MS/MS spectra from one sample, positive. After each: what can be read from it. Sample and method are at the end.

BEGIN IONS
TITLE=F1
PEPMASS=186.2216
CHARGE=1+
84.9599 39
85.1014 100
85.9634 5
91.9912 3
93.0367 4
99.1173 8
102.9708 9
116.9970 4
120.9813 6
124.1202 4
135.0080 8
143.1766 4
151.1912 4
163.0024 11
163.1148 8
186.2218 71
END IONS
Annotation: Composition C12H28N+; not identified further. Class: Organonitrogen compounds. Retention 213 s.

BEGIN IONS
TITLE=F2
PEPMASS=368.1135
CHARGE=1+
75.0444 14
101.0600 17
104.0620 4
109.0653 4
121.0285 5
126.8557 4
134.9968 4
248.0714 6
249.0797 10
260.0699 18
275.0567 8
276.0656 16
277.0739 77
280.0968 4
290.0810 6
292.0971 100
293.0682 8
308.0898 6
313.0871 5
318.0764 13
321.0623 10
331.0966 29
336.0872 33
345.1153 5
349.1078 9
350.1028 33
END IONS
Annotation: Likely formula C20H17NO6 ([M+H]+, ion C20H18NO6+). Retention 215 s.

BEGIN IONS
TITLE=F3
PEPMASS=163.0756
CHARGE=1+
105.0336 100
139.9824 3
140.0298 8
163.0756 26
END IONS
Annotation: Composition C10H11O2+; not identified further. Retention 217 s.

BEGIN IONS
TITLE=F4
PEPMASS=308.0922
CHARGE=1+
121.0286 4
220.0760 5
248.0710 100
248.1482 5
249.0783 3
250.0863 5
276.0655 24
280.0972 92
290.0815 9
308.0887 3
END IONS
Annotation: Composition C18H14NO4+; not identified further. Retention 218 s.

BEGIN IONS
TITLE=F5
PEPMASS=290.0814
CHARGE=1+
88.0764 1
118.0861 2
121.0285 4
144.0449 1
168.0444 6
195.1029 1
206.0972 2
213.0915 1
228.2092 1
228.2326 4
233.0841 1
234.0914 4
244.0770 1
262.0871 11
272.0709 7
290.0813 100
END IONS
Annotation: Composition C18H12NO3+; not identified further. Retention 218 s.

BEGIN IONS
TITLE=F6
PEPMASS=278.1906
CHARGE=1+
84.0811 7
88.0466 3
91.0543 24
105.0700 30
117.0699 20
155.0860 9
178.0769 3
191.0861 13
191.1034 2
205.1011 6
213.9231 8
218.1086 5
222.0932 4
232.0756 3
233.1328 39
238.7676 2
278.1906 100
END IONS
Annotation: Composition C20H24N+; not identified further. Class: Dibenzocycloheptenes. Retention 223 s.

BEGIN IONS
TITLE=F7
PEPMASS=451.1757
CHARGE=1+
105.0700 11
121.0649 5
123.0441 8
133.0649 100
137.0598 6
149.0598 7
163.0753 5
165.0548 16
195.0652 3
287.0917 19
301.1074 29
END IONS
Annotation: Tentative composition C26H27O7+. Retention 227 s.

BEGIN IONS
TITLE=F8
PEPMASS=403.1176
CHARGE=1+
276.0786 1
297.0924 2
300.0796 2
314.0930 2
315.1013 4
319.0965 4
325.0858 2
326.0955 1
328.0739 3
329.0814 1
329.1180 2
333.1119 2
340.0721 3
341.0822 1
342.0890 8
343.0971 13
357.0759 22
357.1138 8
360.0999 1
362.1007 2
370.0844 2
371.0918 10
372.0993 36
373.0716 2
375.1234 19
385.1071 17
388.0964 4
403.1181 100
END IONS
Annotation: Composition C24H19O6+; not identified further. Retention 229 s.

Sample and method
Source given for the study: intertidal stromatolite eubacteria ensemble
Acquired on: Q Exactive
Preparation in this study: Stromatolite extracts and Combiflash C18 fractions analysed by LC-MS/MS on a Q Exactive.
Sample: setting: intertidal pool
Dataset: South African Stromatolites 03/18 Scoenmakerskop
